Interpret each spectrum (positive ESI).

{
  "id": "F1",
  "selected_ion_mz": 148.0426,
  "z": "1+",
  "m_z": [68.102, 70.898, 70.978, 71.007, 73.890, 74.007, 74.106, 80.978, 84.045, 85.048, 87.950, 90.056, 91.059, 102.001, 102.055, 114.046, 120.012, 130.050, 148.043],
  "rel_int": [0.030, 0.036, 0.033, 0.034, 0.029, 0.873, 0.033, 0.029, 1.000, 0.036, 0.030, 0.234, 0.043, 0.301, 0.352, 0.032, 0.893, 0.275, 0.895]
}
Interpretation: Composition C5H10NO2S+; not identified further. Estimated probability 0.94. RT = 6.1 min Collision energy 35.
Possible structures (probability): thiomorpholine-3-carboxylic acid, O=C(O)C1CSCCN1 as [M+H]+ (0.21); Hydroxyethylcysteine, NC(CSCCO)C(=O)O as [M+H-H2O]+ (0.16); something else (0.63)
Peak assignments: 74.007: C2H4NS+ (C3H6O2 lost); 84.045: C4H6NO+ (CH4OS lost); 90.056: C3H8NO2+ (C2H2S lost); 102.001: C3H4NOS+ (C2H6O lost); 102.055: C4H8NO2+ (CH2S lost); 120.012: C3H6NO2S+ (C2H4 lost); 148.043: precursor

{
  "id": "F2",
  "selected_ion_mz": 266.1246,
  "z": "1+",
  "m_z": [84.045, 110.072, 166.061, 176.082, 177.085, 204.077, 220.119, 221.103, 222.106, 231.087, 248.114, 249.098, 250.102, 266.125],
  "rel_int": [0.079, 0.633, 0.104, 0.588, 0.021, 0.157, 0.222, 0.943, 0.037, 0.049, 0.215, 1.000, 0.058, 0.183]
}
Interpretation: Likely formula C11H15N5O3 ([M+H]+, ion C11H16N5O3+). Estimated probability 0.93. RT = 6.3 min Collision energy 35.
Possible structures (probability): NC(=O)CCC1NC(=O)C(Cc2cnc[nH]2)NC1=O as [M+H]+ (in silico) (0.19); glutaminylhistidine, NC(=O)CCC(N)C(=O)NC(Cc1cnc[nH]1)C(=O)O as [M+H-H2O]+ (0.04); something else (0.77)
Peak assignments: 84.045: C4H6NO+ (C7H10N4O2 lost); 110.072: C5H8N3+ (C6H8N2O3 lost); 166.061: C7H8N3O2+ (C4H8N2O lost); 176.082: C9H10N3O+ (C2H6N2O2 lost); 204.077: C10H10N3O2+ (CH6N2O lost); 220.119: C10H14N5O+ (CH2O2 lost); 221.103: C10H13N4O2+ (CH3NO lost); 231.087: C11H11N4O2+ (H2O + NH3 lost); 248.114: C11H14N5O2+ (H2O lost); 249.098: C11H13N4O3+ (NH3 lost); 266.125: precursor

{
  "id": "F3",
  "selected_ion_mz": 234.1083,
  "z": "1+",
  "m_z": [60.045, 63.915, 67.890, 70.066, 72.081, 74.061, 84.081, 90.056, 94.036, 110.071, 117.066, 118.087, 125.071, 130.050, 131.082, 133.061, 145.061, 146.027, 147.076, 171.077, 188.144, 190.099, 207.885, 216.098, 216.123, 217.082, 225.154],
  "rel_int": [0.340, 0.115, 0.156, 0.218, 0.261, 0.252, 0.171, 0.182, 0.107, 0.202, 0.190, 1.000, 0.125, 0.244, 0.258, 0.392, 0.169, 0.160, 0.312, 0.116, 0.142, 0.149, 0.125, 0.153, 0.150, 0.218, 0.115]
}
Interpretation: Composition C8H16N3O5+; not identified further. Estimated probability 0.90. RT = 6.1 min Collision energy 35.
Peak assignments: 60.045: C2H6NO+ (C6H10N2O4 lost); 70.066: C4H8N+ (C4H8N2O5 lost); 72.081: C4H10N+ (C4H6N2O5 lost); 74.061: C3H8NO+ (C5H8N2O4 lost); 84.081: C5H10N+ (C3H6N2O5 lost); 90.056: C3H8NO2+ (C5H8N2O3 lost); 110.071: C5H8N3+ (C3H8O5 lost); 117.066: C4H9N2O2+ (C4H7NO3 lost); 118.087: C5H12NO2+ (C3H4N2O3 lost); 125.071: C6H9N2O+ (C2H7NO4 lost); 130.050: C5H8NO3+ (C3H8N2O2 lost); 131.082: C5H11N2O2+ (C3H5NO3 lost); 133.061: C4H9N2O3+ (C4H7NO2 lost); 145.061: C5H9N2O3+ (C3H7NO2 lost); 147.076: C5H11N2O3+ (C3H5NO2 lost); 171.077: C7H11N2O3+ (CH5NO2 lost); 216.098: C8H14N3O4+ (H2O lost); 217.082: C8H13N2O5+ (NH3 lost)

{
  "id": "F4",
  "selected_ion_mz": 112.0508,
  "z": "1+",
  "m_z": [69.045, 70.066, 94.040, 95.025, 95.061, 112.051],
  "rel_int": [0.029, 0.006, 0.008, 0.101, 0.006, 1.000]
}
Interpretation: Likely formula C4H5N3O ([M+H]+, ion C4H6N3O+). Likely class: Diazines. Estimated probability 1.00. RT = 6.1 min Collision energy 35.
Possible structures for C4H5N3O [M+H]+ (probability): Cytosine, N=c1ccnc(O)[nH]1 (0.28); something else (0.72)
Peak assignments: 69.045: C3H5N2+ (HNCO lost); 94.040: C4H4N3+ (H2O lost); 95.025: C4H3N2O+ (NH3 lost); 112.051: precursor

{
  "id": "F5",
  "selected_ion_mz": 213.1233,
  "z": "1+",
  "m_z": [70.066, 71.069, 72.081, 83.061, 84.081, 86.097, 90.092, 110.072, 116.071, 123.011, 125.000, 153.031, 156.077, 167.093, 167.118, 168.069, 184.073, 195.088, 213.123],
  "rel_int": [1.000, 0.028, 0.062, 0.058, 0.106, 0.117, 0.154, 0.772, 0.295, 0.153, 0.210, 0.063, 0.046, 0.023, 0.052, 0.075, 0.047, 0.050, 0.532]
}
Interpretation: Likely formula C10H16N2O3 ([M+H]+, ion C10H17N2O3+). Estimated probability 0.96. RT = 6.2 min Collision energy 35.
Possible structures for C10H16N2O3 [M+H]+ (probability): Pro-Pro, O=C(O)C1CCCN1C(=O)C1CCCN1 (0.44); something else (0.56)
Peak assignments: 70.066: C4H8N+ (C6H9NO3 lost); 72.081: C4H10N+ (C6H7NO3 lost); 83.061: C4H7N2+ (C6H10O3 lost); 84.081: C5H10N+ (C5H7NO3 lost); 86.097: C5H12N+ (C5H5NO3 lost); 90.092: C4H12NO+ (C6H5NO2 lost); 116.071: C5H10NO2+ (C5H7NO lost); 167.118: C9H15N2O+ (CH2O2 lost); 213.123: precursor

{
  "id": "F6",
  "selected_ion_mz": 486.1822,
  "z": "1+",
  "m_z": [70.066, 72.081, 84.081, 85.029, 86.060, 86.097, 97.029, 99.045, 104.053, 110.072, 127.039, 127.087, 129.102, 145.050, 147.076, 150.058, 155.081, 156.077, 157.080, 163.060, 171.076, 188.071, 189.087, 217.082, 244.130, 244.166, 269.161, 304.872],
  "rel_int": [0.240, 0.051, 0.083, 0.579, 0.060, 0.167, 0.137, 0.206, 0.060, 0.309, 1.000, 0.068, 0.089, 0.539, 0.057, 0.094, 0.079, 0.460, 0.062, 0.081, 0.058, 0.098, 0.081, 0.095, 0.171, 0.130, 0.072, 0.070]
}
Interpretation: Composition C18H32NO14+; not identified further. Estimated probability 0.98. RT = 6.4 min Collision energy 35.
Peak assignments: 85.029: C4H5O2+; 97.029: C5H5O2+; 99.045: C5H7O2+; 127.039: C6H7O3+; 145.050: C6H9O4+; 163.060: C6H11O5+; 188.071: C11H10NO2+; 269.161: C11H25O7+

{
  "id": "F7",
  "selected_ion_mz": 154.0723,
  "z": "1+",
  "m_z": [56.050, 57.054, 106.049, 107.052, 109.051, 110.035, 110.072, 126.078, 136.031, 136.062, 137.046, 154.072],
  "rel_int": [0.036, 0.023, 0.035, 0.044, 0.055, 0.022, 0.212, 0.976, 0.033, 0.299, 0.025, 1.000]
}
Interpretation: [M+H]+ of C5H7N5O; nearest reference Nc1ncnc(N)c1NC=O, or a close isomer. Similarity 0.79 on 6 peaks. RT = 6.1 min Collision energy 35.
Peak assignments: 109.051: C4H5N4+ (CH3NO lost); 110.035: C4H4N3O+ (CH4N2 lost); 136.062: C5H6N5+ (H2O lost); 137.046: C5H5N4O+ (NH3 lost); 154.072: precursor

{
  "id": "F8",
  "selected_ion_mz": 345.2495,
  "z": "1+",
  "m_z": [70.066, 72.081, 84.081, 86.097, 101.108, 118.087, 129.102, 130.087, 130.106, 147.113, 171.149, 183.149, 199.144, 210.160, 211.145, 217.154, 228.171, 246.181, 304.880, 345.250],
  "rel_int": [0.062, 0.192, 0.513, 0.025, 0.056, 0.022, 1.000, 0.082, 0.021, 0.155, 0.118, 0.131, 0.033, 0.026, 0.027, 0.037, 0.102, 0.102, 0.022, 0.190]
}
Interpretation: Likely formula C16H32N4O4 ([M+H]+, ion C16H33N4O4+). Estimated probability 0.96. RT = 6.1 min Collision energy 35.
Possible structures for C16H32N4O4 [M+H]+ (probability): Lys-Val-Val, CC(C)C(NC(=O)C(NC(=O)C(N)CCCCN)C(C)C)C(=O)O (0.44); something else (0.56)
Peak assignments: 70.066: C4H8N+; 72.081: C4H10N+; 84.081: C5H10N+; 101.108: C5H13N2+; 129.102: C6H13N2O+; 130.087: C6H12NO2+; 147.113: C6H15N2O2+ (C10H18N2O2 lost); 171.149: C9H19N2O+ (C7H14N2O3 lost); 183.149: C10H19N2O+ (C6H14N2O3 lost); 228.171: C11H22N3O2+ (C5H11NO2 lost); 246.181: C11H24N3O3+ (C5H9NO lost); 345.250: precursor

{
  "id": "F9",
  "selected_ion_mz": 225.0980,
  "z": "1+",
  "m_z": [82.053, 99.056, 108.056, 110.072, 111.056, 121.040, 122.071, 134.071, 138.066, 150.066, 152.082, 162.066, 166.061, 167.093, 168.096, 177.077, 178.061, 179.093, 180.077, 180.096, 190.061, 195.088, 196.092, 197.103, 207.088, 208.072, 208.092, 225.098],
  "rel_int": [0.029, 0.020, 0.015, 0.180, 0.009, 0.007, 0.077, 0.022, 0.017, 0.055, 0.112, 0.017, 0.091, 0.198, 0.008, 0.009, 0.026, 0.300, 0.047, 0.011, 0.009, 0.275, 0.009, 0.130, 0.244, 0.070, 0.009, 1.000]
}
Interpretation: Likely formula C9H12N4O3 ([M+H]+, ion C9H13N4O3+). Likely class: Carboxylic acids and derivatives. Estimated probability 0.97. RT = 6.1 min Collision energy 35.
Possible structures for C9H12N4O3 [M+H]+ (probability): O=C1NC(Cc2cnc[nH]2)C(=O)NC1CO (in silico) (0.15); something else (0.85)
Peak assignments: 99.056: C4H7N2O+ (C5H6N2O2 lost); 108.056: C5H6N3+ (C4H7NO3 lost); 110.072: C5H8N3+ (C4H5NO3 lost); 122.071: C6H8N3+ (C3H5NO3 lost); 134.071: C7H8N3+ (C2H5NO3 lost); 138.066: C6H8N3O+ (C3H5NO2 lost); 150.066: C7H8N3O+ (C2H5NO2 lost); 152.082: C7H10N3O+ (C2H3NO2 lost); 162.066: C8H8N3O+ (CH5NO2 lost); 166.061: C7H8N3O2+ (C2H5NO lost); 167.093: C7H11N4O+ (C2H2O2 lost); 178.061: C8H8N3O2+ (CH5NO lost); 179.093: C8H11N4O+ (CH2O2 lost); 180.077: C8H10N3O2+ (CH3NO lost); 195.088: C8H11N4O2+ (CH2O lost); 197.103: C8H13N4O2+ (CO lost); 207.088: C9H11N4O2+ (H2O lost); 208.072: C9H10N3O3+ (NH3 lost); 225.098: precursor

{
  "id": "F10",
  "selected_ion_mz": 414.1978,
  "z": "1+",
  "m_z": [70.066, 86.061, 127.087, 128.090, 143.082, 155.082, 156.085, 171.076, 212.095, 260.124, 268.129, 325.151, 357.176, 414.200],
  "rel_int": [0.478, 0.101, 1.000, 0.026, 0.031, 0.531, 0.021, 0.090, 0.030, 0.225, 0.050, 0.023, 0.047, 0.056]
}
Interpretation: Likely formula C17H27N5O7 ([M+H]+, ion C17H28N5O7+). Estimated probability 0.97. RT = 6.0 min Collision energy 35.
Possible structures for C17H27N5O7 [M+H]+ (probability): CC(NC(=O)CNC(=O)C1CC(O)CN1C(=O)C1CCCN1C(=O)CN)C(=O)O (in silico) (0.14); something else (0.86)
Peak assignments: 70.066: C4H8N+; 86.061: C4H8NO+; 127.087: C6H11N2O+; 155.082: C7H11N2O2+; 171.076: C7H11N2O3+; 260.124: C10H18N3O5+ (C7H10N2O2 lost); 268.129: C12H18N3O4+ (C5H10N2O3 lost); 414.200: precursor

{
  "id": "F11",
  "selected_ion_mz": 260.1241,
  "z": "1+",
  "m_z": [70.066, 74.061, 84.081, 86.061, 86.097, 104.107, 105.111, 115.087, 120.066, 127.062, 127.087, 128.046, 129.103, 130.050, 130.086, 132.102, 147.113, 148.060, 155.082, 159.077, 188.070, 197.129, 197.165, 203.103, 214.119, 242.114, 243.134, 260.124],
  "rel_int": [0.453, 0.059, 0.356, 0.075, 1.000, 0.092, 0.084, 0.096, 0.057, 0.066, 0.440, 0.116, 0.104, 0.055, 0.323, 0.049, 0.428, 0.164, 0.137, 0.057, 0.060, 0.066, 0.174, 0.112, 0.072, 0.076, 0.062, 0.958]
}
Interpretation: Likely formula C10H17N3O5 ([M+H]+, ion C10H18N3O5+). Estimated probability 0.92. RT = 6.0 min Collision energy 35.
Peak assignments: 70.066: C4H8N+ (C6H10N2O5 lost); 74.061: C3H8NO+ (C7H10N2O4 lost); 84.081: C5H10N+ (C5H8N2O5 lost); 86.061: C4H8NO+ (C6H10N2O4 lost); 86.097: C5H12N+ (C5H6N2O5 lost); 104.107: C5H14NO+ (C5H4N2O4 lost); 115.087: C5H11N2O+ (C5H7NO4 lost); 120.066: C4H10NO3+ (C6H8N2O2 lost); 127.087: C6H11N2O+ (C4H7NO4 lost); 128.046: C4H6N3O2+ (C6H12O3 lost); 129.103: C6H13N2O+ (C4H5NO4 lost); 130.050: C5H8NO3+ (C5H10N2O2 lost); 130.086: C6H12NO2+ (C4H6N2O3 lost); 132.102: C6H14NO2+ (C4H4N2O3 lost); 147.113: C6H15N2O2+ (C4H3NO3 lost); 148.060: C5H10NO4+ (C5H8N2O lost); 155.082: C7H11N2O2+ (C3H7NO3 lost); 159.077: C6H11N2O3+ (C4H7NO2 lost); 203.103: C8H15N2O4+ (C2H3NO lost); 214.119: C9H16N3O3+ (CH2O2 lost); 242.114: C10H16N3O4+ (H2O lost); 260.124: precursor

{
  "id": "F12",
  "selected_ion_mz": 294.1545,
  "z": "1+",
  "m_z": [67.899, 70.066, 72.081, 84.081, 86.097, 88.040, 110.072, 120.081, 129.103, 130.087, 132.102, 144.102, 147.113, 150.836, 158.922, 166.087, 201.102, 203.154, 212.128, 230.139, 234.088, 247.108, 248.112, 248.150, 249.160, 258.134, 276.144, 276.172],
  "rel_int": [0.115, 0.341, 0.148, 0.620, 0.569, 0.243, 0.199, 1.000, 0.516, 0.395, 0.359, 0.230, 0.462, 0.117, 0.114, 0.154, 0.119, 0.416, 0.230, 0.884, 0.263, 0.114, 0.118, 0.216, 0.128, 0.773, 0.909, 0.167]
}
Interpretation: Likely formula C12H23NO7 ([M+H]+, ion C12H24NO7+). Estimated probability 0.97. RT = 6.3 min Collision energy 35.
Possible structures for C12H23NO7 [M+H]+ (probability): CC(C)CC(NC(C=O)C(O)C(O)C(O)CO)C(=O)O (0.27); CC(C)(C)C(N)C(=O)OCC(=O)C(O)C(O)C(O)CO (0.14); CC(C)CC(NCC(=O)C(O)C(O)C(O)CO)C(=O)O (0.04); something else (0.55)
Peak assignments: 70.066: C4H8N+; 72.081: C4H10N+; 84.081: C5H10N+; 86.097: C5H12N+; 88.040: C3H6NO2+; 120.081: C8H10N+ (C4H14O7 lost); 130.087: C6H12NO2+ (C6H12O5 lost); 132.102: C6H14NO2+ (C6H10O5 lost); 144.102: C7H14NO2+ (C5H10O5 lost); 166.087: C9H12NO2+ (C3H12O5 lost); 212.128: C11H18NO3+ (CH6O4 lost); 230.139: C11H20NO4+ (CH2O2 + H2O lost); 248.150: C11H22NO5+ (CH2O2 lost); 258.134: C12H20NO5+ (2 H2O lost); 276.144: C12H22NO6+ (H2O lost)

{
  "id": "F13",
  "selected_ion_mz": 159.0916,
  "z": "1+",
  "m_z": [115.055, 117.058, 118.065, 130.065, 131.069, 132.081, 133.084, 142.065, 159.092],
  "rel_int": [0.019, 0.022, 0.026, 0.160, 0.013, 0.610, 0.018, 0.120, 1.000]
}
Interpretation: Likely formula C10H10N2 ([M+H]+, ion C10H11N2+). Estimated probability 0.81. RT = 6.4 min Collision energy 35.
Possible structures for C10H10N2 [M+H]+ (probability): 1,2,3,4-tetrahydropyrrolo[2,3-b]indole, c1ccc2c3c([nH]c2c1)NCC3 (0.15); something else (0.85)
Peak assignments: 118.065: C8H8N+ (C2H3N lost); 130.065: C9H8N+ (CH3N lost); 132.081: C9H10N+ (HCN lost); 142.065: C10H8N+ (NH3 lost); 159.092: precursor

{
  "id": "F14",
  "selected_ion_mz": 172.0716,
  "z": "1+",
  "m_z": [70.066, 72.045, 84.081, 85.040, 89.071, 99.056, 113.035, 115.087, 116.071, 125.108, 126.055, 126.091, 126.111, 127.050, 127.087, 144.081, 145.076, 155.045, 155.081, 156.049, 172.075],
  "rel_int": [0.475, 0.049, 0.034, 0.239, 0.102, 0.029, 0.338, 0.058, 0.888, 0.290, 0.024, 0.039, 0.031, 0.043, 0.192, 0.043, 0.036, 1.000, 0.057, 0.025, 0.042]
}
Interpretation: Composition C6H10N3O3+; not identified further. Estimated probability 0.97. RT = 6.3 min Collision energy 35.
Peak assignments: 70.066: C4H8N+ (C2H2N2O3 lost); 72.045: C3H6NO+ (C3H4N2O2 lost); 85.040: C3H5N2O+ (C3H5NO2 lost); 89.071: C3H9N2O+ (C3HNO2 lost); 113.035: C4H5N2O2+ (C2H5NO lost); 116.071: C5H10NO2+ (CN2O lost); 127.050: C5H7N2O2+ (CH3NO lost); 155.045: C6H7N2O3+ (NH3 lost)

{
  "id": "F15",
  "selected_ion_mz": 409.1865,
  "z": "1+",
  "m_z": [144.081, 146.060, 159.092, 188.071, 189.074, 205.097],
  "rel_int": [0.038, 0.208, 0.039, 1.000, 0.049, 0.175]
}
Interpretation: Composition C22H25N4O4+; not identified further. Estimated probability 0.99. RT = 6.4 min Collision energy 35.
Possible structures for C11H12N2O2 [2M+H]+ (probability): Tryptophan, NC(Cc1c[nH]c2ccccc12)C(=O)O (0.30); something else (0.70)
Peak assignments: 146.060: C9H8NO+; 188.071: C11H10NO2+; 205.097: C11H13N2O2+

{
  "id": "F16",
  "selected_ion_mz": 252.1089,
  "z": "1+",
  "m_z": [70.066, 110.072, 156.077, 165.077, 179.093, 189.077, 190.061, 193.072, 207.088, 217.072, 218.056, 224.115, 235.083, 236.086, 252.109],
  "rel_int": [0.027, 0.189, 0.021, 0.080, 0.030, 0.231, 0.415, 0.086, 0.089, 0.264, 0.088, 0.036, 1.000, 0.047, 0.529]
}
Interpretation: Likely formula C10H13N5O3 ([M+H]+, ion C10H14N5O3+). Likely class: Carboxylic acids and derivatives. Estimated probability 0.84. RT = 6.4 min Collision energy 35.
Possible structures (probability): NC(=O)CC1NC(=O)C(Cc2cnc[nH]2)NC1=O as [M+H]+ (in silico) (0.20); Asparaginyl-Histidine, NC(=O)CC(N)C(=O)NC(Cc1c[nH]cn1)C(=O)O as [M+H-H2O]+ (0.04); something else (0.76)
Peak assignments: 110.072: C5H8N3+ (C5H6N2O3 lost); 165.077: C7H9N4O+ (C3H5NO2 lost); 189.077: C9H9N4O+ (CH5NO2 lost); 190.061: C9H8N3O2+ (CH6N2O lost); 193.072: C8H9N4O2+ (C2H5NO lost); 207.088: C9H11N4O2+ (CH3NO lost); 217.072: C10H9N4O2+ (H2O + NH3 lost); 235.083: C10H11N4O3+ (NH3 lost); 252.109: precursor

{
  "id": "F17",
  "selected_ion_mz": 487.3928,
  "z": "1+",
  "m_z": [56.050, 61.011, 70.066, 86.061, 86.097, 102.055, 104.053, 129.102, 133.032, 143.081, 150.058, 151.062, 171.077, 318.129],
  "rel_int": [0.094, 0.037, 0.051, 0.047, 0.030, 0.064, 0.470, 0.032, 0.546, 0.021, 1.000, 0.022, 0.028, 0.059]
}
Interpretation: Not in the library, but it fragments like Met-C23:0 (CCCCCCCCCCCCCCCCCCCCCCC(=O)NC(CCSC)C(=O)O) offset by +0.9952 = +N -CH. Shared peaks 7, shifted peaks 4. Likely C27H54N2O3S, observed as [M+H]+. The formula is firmer than the structure. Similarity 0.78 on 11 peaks. RT = 6.0 min Collision energy 35.
Peak assignments: 56.050: C3H6N+; 61.011: C2H5S+; 70.066: C4H8N+; 86.097: C5H12N+; 102.055: C4H8NO2+; 104.053: C4H10NS+; 133.032: C5H9O2S+; 150.058: C5H12NO2S+

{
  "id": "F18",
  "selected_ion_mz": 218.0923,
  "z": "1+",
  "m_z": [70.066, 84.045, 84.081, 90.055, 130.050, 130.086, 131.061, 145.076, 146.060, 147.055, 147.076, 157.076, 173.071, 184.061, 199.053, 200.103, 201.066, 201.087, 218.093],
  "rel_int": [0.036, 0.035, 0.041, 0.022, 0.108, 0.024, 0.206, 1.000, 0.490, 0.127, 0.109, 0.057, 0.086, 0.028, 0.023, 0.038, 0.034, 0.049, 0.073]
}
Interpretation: Likely formula C11H11N3O2 ([M+H]+, ion C11H12N3O2+). Estimated probability 0.86. RT = 6.3 min Collision energy 35.
Possible structures for C11H11N3O2 [M+H]+ (probability): 2-amino-3-quinazolin-4-ylpropanoic acid, NC(Cc1ncnc2ccccc12)C(=O)O (0.10); something else (0.90)
Peak assignments: 131.061: C8H7N2+ (C3H5NO2 lost); 145.076: C9H9N2+ (C2H3NO2 lost); 146.060: C9H8NO+ (C2H4N2O lost); 147.055: C8H7N2O+ (C3H5NO lost); 157.076: C10H9N2+ (CH3NO2 lost); 173.071: C10H9N2O+ (CH3NO lost); 218.093: precursor

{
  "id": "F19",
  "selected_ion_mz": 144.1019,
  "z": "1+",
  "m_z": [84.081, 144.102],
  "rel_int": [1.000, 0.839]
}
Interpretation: Composition C7H14NO2+; not identified further. Estimated probability 0.99. RT = 6.0 min Collision energy 35.
Peak assignments: 84.081: C5H10N+ (C2H4O2 lost); 144.102: precursor

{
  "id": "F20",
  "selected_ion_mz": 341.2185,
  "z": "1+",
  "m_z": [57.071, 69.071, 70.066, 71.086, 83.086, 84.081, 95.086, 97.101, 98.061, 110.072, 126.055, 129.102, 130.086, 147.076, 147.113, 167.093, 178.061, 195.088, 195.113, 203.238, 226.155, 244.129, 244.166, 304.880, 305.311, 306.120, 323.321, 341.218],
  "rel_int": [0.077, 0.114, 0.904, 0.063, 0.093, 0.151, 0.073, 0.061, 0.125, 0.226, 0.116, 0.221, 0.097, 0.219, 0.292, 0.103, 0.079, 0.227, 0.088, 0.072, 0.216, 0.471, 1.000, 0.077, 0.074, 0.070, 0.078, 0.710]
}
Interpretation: C16H28N4O4, [M+H]+: prolylprolyllysine or an isomer (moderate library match). NCCCCC(NC(=O)C1CCCN1C(=O)C1CCCN1)C(=O)O. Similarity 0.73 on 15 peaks. RT = 6.3 min Collision energy 35.
Peak assignments: 70.066: C4H8N+; 84.081: C5H10N+; 98.061: C5H8NO+; 110.072: C5H8N3+; 126.055: C6H8NO2+; 129.102: C6H13N2O+; 130.086: C6H12NO2+; 147.113: C6H15N2O2+ (C10H14N2O2 lost); 195.113: C10H15N2O2+ (C6H14N2O2 lost); 226.155: C11H20N3O2+ (C5H9NO2 lost); 244.166: C11H22N3O3+ (C5H7NO lost); 341.218: precursor

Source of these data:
Organism: Bacteroides thetaiotaomicron
Acquired on: Thermo Q-Exactive HF
Material: microbial cells
Time: 24 h
Strain: ATCC 29148
Method: HILIC-HRMS
Treatment: 13C-labelled inulin tracer
Run details: sample source: Bacteroides thetaiotaomicron cells
Study: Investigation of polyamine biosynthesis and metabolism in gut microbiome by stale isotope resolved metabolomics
